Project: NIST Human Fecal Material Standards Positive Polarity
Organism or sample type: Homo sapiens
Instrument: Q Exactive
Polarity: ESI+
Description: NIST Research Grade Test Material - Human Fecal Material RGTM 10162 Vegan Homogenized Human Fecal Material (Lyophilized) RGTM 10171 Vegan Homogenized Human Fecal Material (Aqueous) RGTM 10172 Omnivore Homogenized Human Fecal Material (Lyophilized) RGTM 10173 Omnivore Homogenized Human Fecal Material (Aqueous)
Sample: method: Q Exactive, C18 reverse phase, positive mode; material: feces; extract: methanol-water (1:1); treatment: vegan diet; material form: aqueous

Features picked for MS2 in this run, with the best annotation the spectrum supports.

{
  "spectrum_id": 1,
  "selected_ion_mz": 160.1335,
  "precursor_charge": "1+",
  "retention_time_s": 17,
  "peaks": [[55.0548,10,"C4H7+"],[59.0497,1],[60.0813,29,"C3H10N+"],[61.0846,1],[83.0494,3,"C5H7O+"],[101.0599,43,"C5H9O2+"],[102.0633,2],[160.1334,100,"C8H18NO2+ (precursor)"]]
}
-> Ion formula C8H18NO2+; adduct and structure open. Confidence 1.00.

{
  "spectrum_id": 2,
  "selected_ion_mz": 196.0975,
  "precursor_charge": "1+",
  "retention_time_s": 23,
  "peaks": [[55.0548,28,"C4H7+"],[59.0497,5,"C3H7O+"],[83.0494,9,"C5H7O+"],[96.0445,100,"C5H6NO+"],[97.0480,6],[101.0599,64,"C5H9O2+"],[102.0633,4],[196.0975,81,"C10H14NO3+ (precursor)"]]
}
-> Ion formula C10H14NO3+; adduct and structure open. Confidence 0.99.
Structure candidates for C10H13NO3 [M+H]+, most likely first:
  14% 5-(4-oxo-1-pyridinyl)pentanoic acid, O=C(O)CCCCn1ccc(=O)cc1
  3% O=C([O-])CCCC[n+]1cccc(O)c1 (in silico)
  83% other

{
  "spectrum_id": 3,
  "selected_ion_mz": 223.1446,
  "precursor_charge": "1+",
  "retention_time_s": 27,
  "peaks": [[55.0548,38,"C4H7+"],[83.0494,12,"C5H7O+"],[101.0600,79,"C5H9O2+"],[108.0446,19,"C6H6NO+"],[123.0920,98,"C7H11N2+"],[125.0714,7,"C6H9N2O+"],[178.0867,8,"C10H12NO2+"],[206.0453,8],[207.1134,12,"C11H15N2O2+"],[223.1445,100,"C12H19N2O2+ (precursor)"]]
}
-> Ion formula C12H19N2O2+; adduct and structure open. Confidence 0.96.

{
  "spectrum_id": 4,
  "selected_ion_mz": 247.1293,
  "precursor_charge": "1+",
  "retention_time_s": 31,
  "peaks": [[72.0812,100,"C4H10N+"],[84.0446,26,"C4H6NO+"],[86.0966,24,"C5H12N+"],[118.0866,59,"C5H12NO2+"],[124.0874,19],[143.1183,17,"C7H15N2O+"],[149.0713,17,"C8H9N2O+"],[184.0974,27,"C9H14NO3+"],[230.1026,20,"C10H16NO5+"],[247.1297,16,"C10H19N2O5+ (precursor)"]]
}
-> C10H19N2O5+; most likely C10H18N2O5 as [M+H]+. No structure assigned. Confidence 0.98.
Structure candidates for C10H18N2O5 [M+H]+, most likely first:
  24% gamma-glutamylvaline, CC(C)C(NC(=O)CCC(N)C(=O)O)C(=O)O
  5% 2-amino-5-[[(1S)-1-carboxybutyl]amino]-5-oxopentanoic acid, CCCC(NC(=O)CCC(N)C(=O)O)C(=O)O
  71% other

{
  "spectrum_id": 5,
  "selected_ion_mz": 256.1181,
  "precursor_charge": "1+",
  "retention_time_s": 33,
  "peaks": [[85.0650,2,"C5H9O+"],[126.0553,6,"C6H8NO2+"],[192.0660,2,"C10H10NO3+"],[192.1024,17,"C11H14NO2+"],[210.1130,49,"C11H16NO3+"],[211.1165,6],[237.1239,3],[238.0715,3],[238.1189,3],[256.1182,100,"C12H18NO5+ (precursor)"]]
}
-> C12H18NO5+; most likely C12H17NO5 as [M+H]+. No structure assigned. Class: Carboxylic acids and derivatives. Confidence 0.91.

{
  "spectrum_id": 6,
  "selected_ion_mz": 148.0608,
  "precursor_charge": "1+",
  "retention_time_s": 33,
  "peaks": [[79.0545,14],[84.0446,100,"C4H6NO+"],[84.0810,7],[85.0480,5],[88.0395,5,"C3H6NO2+"],[102.0552,33,"C4H8NO2+"],[103.0544,39],[107.0494,19],[130.0503,30,"C5H8NO3+"],[148.0608,7,"C5H10NO4+ (precursor)"]]
}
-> glutamic acid, NC(CCC(=O)O)C(=O)O; C5H9NO4, [M+H]+. No standard was run. Confidence 0.90.
Structure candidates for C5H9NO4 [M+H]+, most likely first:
  90% glutamic acid, NC(CCC(=O)O)C(=O)O
  10% other

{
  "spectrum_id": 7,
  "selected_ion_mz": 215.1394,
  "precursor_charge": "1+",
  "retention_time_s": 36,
  "peaks": [[55.0548,3,"C4H7+"],[70.0655,11,"C4H8N+ pyrrolinium (proline/pyrrolidine immonium)"],[72.0811,55,"C4H10N+ valine immonium"],[86.0966,3,"C5H12N+"],[116.0709,100,"C5H10NO2+"],[117.0742,6],[127.0869,3],[197.0928,2],[198.0767,3],[215.1393,12,"C10H19N2O3+ (precursor)"]]
}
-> Neutral formula C10H18N2O3 ([M+H]+); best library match Valylproline, SMILES CC(C)C(N)C(=O)N1CCCC1C(=O)O. A positional isomer or stereoisomer could give the same spectrum.

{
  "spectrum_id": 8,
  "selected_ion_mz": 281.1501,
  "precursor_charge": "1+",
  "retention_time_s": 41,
  "peaks": [[72.0812,25,"C4H10N+"],[101.0599,4],[118.0866,4,"C5H12NO2+"],[119.0495,5,"C8H7O+"],[120.0812,8,"C8H10N+"],[136.0762,100,"C8H10NO+"],[137.0795,10],[182.0817,5,"C9H12NO3+"],[235.1447,4],[281.1496,21,"C14H21N2O4+ (precursor)"]]
}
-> Ion formula C14H21N2O4+; adduct and structure open. Confidence 1.00.

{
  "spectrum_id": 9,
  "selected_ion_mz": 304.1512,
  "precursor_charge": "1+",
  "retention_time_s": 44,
  "peaks": [[70.0655,12,"C4H8N+"],[72.0812,12,"C4H10N+"],[86.0966,100,"C5H12N+"],[101.0601,18,"C5H9O2+"],[101.0712,19,"C4H9N2O+"],[127.0506,91,"C5H7N2O2+"],[132.1024,80,"C6H14NO2+"],[145.0612,28,"C5H9N2O3+"],[173.0561,29,"C6H9N2O4+"],[187.0874,13,"C11H11N2O+"]]
}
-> C12H22N3O6+; most likely C12H21N3O6 as [M+H]+. No structure assigned. Confidence 0.94.
Structure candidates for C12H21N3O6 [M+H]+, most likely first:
  11% Gly-Asp-Leu, CC(C)CC(NC(=O)C(CC(=O)O)NC(=O)CN)C(=O)O
  11% Gly-Asp-Ile, CCC(C)C(NC(=O)C(CC(=O)O)NC(=O)CN)C(=O)O
  78% other

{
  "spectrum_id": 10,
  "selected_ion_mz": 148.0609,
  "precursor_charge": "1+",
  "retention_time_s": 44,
  "peaks": [[56.0500,2,"C3H6N+"],[84.0446,100,"C4H6NO+"],[84.0810,5],[85.0286,2,"C4H5O2+"],[85.0480,4],[88.0395,5],[102.0552,33,"C4H8NO2+"],[130.0503,32,"C5H8NO3+"],[130.0868,3],[148.0608,8,"C5H10NO4+ (precursor)"]]
}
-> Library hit: glutamic acid; C5H9NO4; [M+H]+; NC(CCC(=O)O)C(=O)O.

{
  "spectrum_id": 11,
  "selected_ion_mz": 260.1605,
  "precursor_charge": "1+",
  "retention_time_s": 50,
  "peaks": [[81.0337,17,"C5H5O+"],[86.0966,82,"C5H12N+"],[101.0600,16,"C5H9O2+"],[101.0712,100,"C4H9N2O+"],[129.0662,46,"C5H9N2O2+"],[132.1024,86,"C6H14NO2+"],[183.1133,21,"C9H15N2O2+"],[198.1132,25,"C10H16NO3+"],[242.1502,28,"C11H20N3O3+"],[243.1348,13,"C11H19N2O4+"]]
}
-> C11H22N3O4+; most likely C11H21N3O4 as [M+H]+. No structure assigned. Confidence 0.99.

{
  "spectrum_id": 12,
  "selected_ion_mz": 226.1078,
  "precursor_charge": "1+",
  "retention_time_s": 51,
  "peaks": [[55.0548,15,"C4H7+"],[59.0497,2],[83.0494,5,"C5H7O+"],[101.0599,24,"C5H9O2+"],[102.0632,2],[126.0553,56,"C6H8NO2+"],[127.0586,3],[208.0973,1],[226.1076,100,"C11H16NO4+ (precursor)"]]
}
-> Best ion formula, uncertain: C11H16NO4+. Confidence 0.63.
Structure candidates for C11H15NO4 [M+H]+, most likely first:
  35% 5-(3-hydroxy-2-methyl-4-oxo-1-pyridinyl)pentanoic acid, Cc1c(O)c(=O)ccn1CCCCC(=O)O
  65% other

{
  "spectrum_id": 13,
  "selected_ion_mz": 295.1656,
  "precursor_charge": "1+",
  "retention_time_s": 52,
  "peaks": [[55.0548,28,"C4H7+"],[59.0497,5,"C3H7O+"],[83.0494,11,"C5H7O+"],[101.0599,48,"C5H9O2+"],[102.0633,3],[149.1076,19,"C9H13N2+"],[177.1026,27,"C10H13N2O+"],[195.1134,37,"C10H15N2O2+"],[196.1166,4],[295.1656,100,"C15H23N2O4+ (precursor)"]]
}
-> Ion formula C15H23N2O4+; adduct and structure open. Confidence 0.95.

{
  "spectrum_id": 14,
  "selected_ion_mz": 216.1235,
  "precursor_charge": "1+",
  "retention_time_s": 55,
  "peaks": [[72.0811,16,"C4H10N+"],[84.0445,14,"C4H6NO+"],[96.0446,26,"C5H6NO+"],[100.0759,17,"C5H10NO+"],[114.0553,31,"C5H8NO2+"],[121.0652,94,"C8H9O+"],[130.0503,17,"C5H8NO3+"],[142.0504,34,"C6H8NO3+"],[198.1132,100,"C10H16NO3+"],[216.1232,19,"C10H18NO4+ (precursor)"]]
}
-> C10H18NO4+; most likely C10H17NO4 as [M+H]+. No structure assigned. Confidence 0.96.
Structure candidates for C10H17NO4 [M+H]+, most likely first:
  42% CC(C)(O)CCN1C(=O)CCC1C(=O)O
  58% other

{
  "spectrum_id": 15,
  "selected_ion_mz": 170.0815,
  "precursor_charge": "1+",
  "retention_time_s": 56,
  "peaks": [[97.0650,31,"C6H9O+"],[111.0443,28,"C6H7O2+"],[124.0762,52,"C7H10NO+"],[125.0601,39,"C7H9O2+"],[126.0919,13,"C7H12NO+"],[130.9668,15],[148.9775,17],[152.0710,100,"C8H10NO2+"],[154.0866,21],[170.0815,17,"C8H12NO3+ (precursor)"]]
}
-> Ion formula C8H12NO3+; adduct and structure open. Confidence 0.99.

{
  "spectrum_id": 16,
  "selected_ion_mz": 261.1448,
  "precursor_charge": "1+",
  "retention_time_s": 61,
  "peaks": [[72.0812,7],[84.0446,28,"C4H6NO+"],[86.0966,100,"C5H12N+"],[130.0503,11,"C5H8NO3+"],[132.1024,62,"C6H14NO2+"],[167.0819,7],[183.1136,7],[198.1131,15,"C10H16NO3+"],[244.1185,11,"C11H18NO5+"],[261.1450,13,"C11H21N2O5+ (precursor)"]]
}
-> C11H20N2O5, [M+H]+: gamma-Glutamylleucine or an isomer (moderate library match). CC(C)CC(NC(=O)CCC(N)C(=O)O)C(=O)O

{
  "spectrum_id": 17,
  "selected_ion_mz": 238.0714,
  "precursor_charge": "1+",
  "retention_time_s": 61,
  "peaks": [[84.0446,26,"C4H6NO+"],[89.0599,43],[114.0553,59,"C5H8NO2+"],[118.0865,51],[120.0811,25,"C8H10N+"],[121.0651,72,"C8H9O+"],[142.0503,100,"C6H8NO3+"],[164.0708,21,"C9H10NO2+"],[166.0866,23,"C9H12NO2+"],[192.0661,66,"C10H10NO3+"]]
}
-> C11H12NO5+; most likely C11H11NO5 as [M+H]+. No structure assigned. Confidence 0.96.
Structure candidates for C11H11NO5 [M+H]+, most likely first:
  48% O=C(CN1C(=O)CCC1C(=O)O)c1ccco1
  52% other

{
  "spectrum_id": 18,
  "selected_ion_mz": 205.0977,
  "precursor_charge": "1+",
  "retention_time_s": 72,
  "peaks": [[118.0654,6,"C8H8N+"],[125.0601,9],[143.0705,8],[144.0812,12,"C10H10N+"],[146.0604,74,"C9H8NO+"],[147.0637,8],[159.0920,8,"C10H11N2+"],[170.0600,4,"C11H8NO+"],[188.0711,100,"C11H10NO2+"],[189.0745,16]]
}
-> Putatively Tryptophan (C11H12N2O2, [M+H]+): NC(Cc1c[nH]c2ccccc12)C(=O)O Alternative with the same formula: O=C(O)CNCc1c[nH]c2ccccc12.

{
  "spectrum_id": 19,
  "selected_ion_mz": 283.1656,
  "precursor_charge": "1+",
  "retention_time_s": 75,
  "peaks": [[55.0548,3,"C4H7+"],[83.0606,11,"C4H7N2+"],[87.0443,2,"C4H7O2+"],[101.0599,5,"C5H9O2+"],[103.0391,6,"C4H7O3+"],[103.0755,2,"C5H11O2+"],[183.1134,17,"C9H15N2O2+"],[184.1170,2],[221.1025,2],[283.1656,100,"C14H23N2O4+ (precursor)"]]
}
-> Best ion formula, uncertain: C14H23N2O4+. Confidence 0.62.
Structure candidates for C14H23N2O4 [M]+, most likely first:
  16% Cc1n(CCCCC(=O)O)cc[n+]1CCCCC(=O)O (in silico)
  84% other

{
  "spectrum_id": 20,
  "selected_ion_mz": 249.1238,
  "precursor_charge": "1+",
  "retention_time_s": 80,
  "peaks": [[70.0655,11,"C4H8N+"],[86.0967,10,"C5H12N+"],[137.0601,9,"C8H9O2+"],[158.0966,11,"C11H12N+"],[172.0759,8,"C11H10NO+"],[207.9456,9],[231.1132,100,"C13H15N2O2+"],[232.0970,17,"C13H14NO3+"],[232.1168,15],[249.1239,77,"C13H17N2O3+ (precursor)"]]
}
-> Ion formula C13H17N2O3+; adduct and structure open. Confidence 0.97.

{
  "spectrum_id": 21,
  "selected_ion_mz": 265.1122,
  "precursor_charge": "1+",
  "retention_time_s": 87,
  "peaks": [[86.0966,5,"C5H12N+"],[101.0599,5],[113.9640,24],[120.0810,4],[122.0716,100,"C6H8N3+"],[123.0750,8],[144.0481,23,"C6H10NOS+"],[202.1233,7],[220.1338,6],[239.0227,7]]
}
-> Ion formula C12H17N4OS+; adduct and structure open. Class: Diazines. Confidence 1.00.

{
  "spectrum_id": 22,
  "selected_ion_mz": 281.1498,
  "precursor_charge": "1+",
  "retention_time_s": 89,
  "peaks": [[70.0655,8,"C4H8N+"],[87.0442,7,"C4H7O2+"],[101.0599,11,"C5H9O2+"],[118.0865,13,"C5H12NO2+"],[130.0869,6,"C6H12NO2+"],[165.0550,16,"C9H9O3+"],[180.1020,7,"C10H14NO2+"],[195.1132,16,"C10H15N2O2+"],[236.9849,11],[281.1495,100,"C14H21N2O4+ (precursor)"]]
}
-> Ion formula C14H21N2O4+; adduct and structure open. Confidence 0.96.
Structure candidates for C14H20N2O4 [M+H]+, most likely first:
  24% 2-(5-aminopentanoylamino)-3-(4-hydroxyphenyl)propanoic acid, NCCCCC(=O)NC(Cc1ccc(O)cc1)C(=O)O
  6% Val-Tyr, CC(C)C(N)C(=O)NC(Cc1ccc(O)cc1)C(=O)O
  70% other

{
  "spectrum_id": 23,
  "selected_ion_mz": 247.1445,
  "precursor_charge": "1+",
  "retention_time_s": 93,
  "peaks": [[60.0813,50,"C3H10N+ protonated trimethylamine"],[118.0654,2,"C8H8N+"],[144.0811,6,"C10H10N+"],[146.0604,40,"C9H8NO+"],[147.0637,4],[188.0711,100,"C11H10NO2+"],[189.0744,13],[247.1443,4,"C14H19N2O2+ (precursor)"]]
}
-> Putatively Hypaphorine (C14H18N2O2, [M+H]+): C[N+](C)(C)C(Cc1c[nH]c2ccccc12)C(=O)[O-]

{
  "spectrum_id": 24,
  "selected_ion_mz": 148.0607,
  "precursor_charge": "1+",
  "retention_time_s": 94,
  "peaks": [[84.0446,100,"C4H6NO+"],[84.0810,5],[85.0480,4],[89.9399,7],[97.0078,5],[102.0552,33,"C4H8NO2+"],[107.9507,7],[130.0503,29,"C5H8NO3+"],[130.9669,10],[148.0608,4,"C5H10NO4+ (precursor)"]]
}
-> glutamic acid, NC(CCC(=O)O)C(=O)O; C5H9NO4, [M+H]+. No standard was run. Confidence 0.92.
Structure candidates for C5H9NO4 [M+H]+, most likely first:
  92% glutamic acid, NC(CCC(=O)O)C(=O)O
  8% other

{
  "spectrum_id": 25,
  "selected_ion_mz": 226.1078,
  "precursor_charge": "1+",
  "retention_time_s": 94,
  "peaks": [[55.0548,17,"C4H7+"],[83.0494,9,"C5H7O+"],[85.0650,8,"C5H9O+"],[90.9767,8],[101.0599,27,"C5H9O2+"],[126.0553,63,"C6H8NO2+"],[208.0977,13,"C11H14NO3+"],[210.0764,18,"C10H12NO4+"],[210.1128,25],[226.1077,100,"C11H16NO4+ (precursor)"]]
}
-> C11H16NO4+; most likely C11H15NO4 as [M+H]+. No structure assigned. Confidence 0.73.

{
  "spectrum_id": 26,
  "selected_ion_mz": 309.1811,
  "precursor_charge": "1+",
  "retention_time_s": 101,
  "peaks": [[55.0548,27,"C4H7+"],[83.0494,7,"C5H7O+"],[84.0809,5,"C5H10N+"],[86.0967,7,"C5H12N+"],[101.0600,42,"C5H9O2+"],[163.1230,16,"C10H15N2+"],[191.1183,20,"C11H15N2O+"],[209.1288,37,"C11H17N2O2+"],[223.7597,5],[309.1813,100,"C16H25N2O4+ (precursor)"]]
}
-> Ion formula C16H25N2O4+; adduct and structure open. Confidence 0.98.

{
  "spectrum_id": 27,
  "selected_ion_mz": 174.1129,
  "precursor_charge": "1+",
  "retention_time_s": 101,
  "peaks": [[69.0703,9,"C5H9+"],[95.0857,8,"C7H11+"],[97.0649,5,"C6H9O+"],[106.9921,10],[125.0030,8],[138.0918,4,"C8H12NO+"],[139.0759,4,"C8H11O2+"],[156.1022,100,"C8H14NO2+"],[157.1056,12],[174.1129,8,"C8H16NO3+ (precursor)"]]
}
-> C8H16NO3+; most likely C8H15NO3 as [M+H]+. No structure assigned. Confidence 0.79.
Structure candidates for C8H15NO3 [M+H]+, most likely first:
  10% 8-amino-3-oxooctanoic acid, NCCCCCC(=O)CC(=O)O
  90% other

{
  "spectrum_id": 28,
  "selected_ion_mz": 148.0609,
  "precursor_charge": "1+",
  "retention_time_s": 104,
  "peaks": [[73.0651,7,"C4H9O+"],[84.0446,100,"C4H6NO+"],[84.0810,9],[89.9401,8],[97.0078,8],[102.0551,33,"C4H8NO2+"],[107.9506,7],[130.0503,26,"C5H8NO3+"],[130.9669,17],[148.0609,7,"C5H10NO4+ (precursor)"]]
}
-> glutamic acid, NC(CCC(=O)O)C(=O)O; C5H9NO4, [M+H]+. No standard was run. Confidence 0.90.
Structure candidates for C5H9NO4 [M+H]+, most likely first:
  90% glutamic acid, NC(CCC(=O)O)C(=O)O
  10% other

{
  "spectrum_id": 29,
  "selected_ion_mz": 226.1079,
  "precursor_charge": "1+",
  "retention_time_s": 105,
  "peaks": [[55.0548,15,"C4H7+"],[85.0650,8,"C5H9O+"],[86.0966,9,"C5H12N+"],[90.9767,6],[101.0600,24,"C5H9O2+"],[105.0701,8,"C8H9+"],[126.0554,51,"C6H8NO2+"],[166.0865,6,"C9H12NO2+"],[210.1130,18],[226.1077,100,"C11H16NO4+ (precursor)"]]
}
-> Ion formula C11H16NO4+; adduct and structure open. Confidence 1.00.

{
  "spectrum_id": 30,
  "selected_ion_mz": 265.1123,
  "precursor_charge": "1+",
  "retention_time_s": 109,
  "peaks": [[72.0812,3],[81.0450,5,"C4H5N2+"],[84.0809,3],[86.0967,4,"C5H12N+"],[120.0812,11,"C8H10N+"],[122.0716,100,"C6H8N3+"],[123.0750,6],[144.0483,23,"C6H10NOS+"],[149.1076,2],[265.1124,2,"C12H17N4OS+ (precursor)"]]
}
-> Ion formula C12H17N4OS+; adduct and structure open. Confidence 1.00.
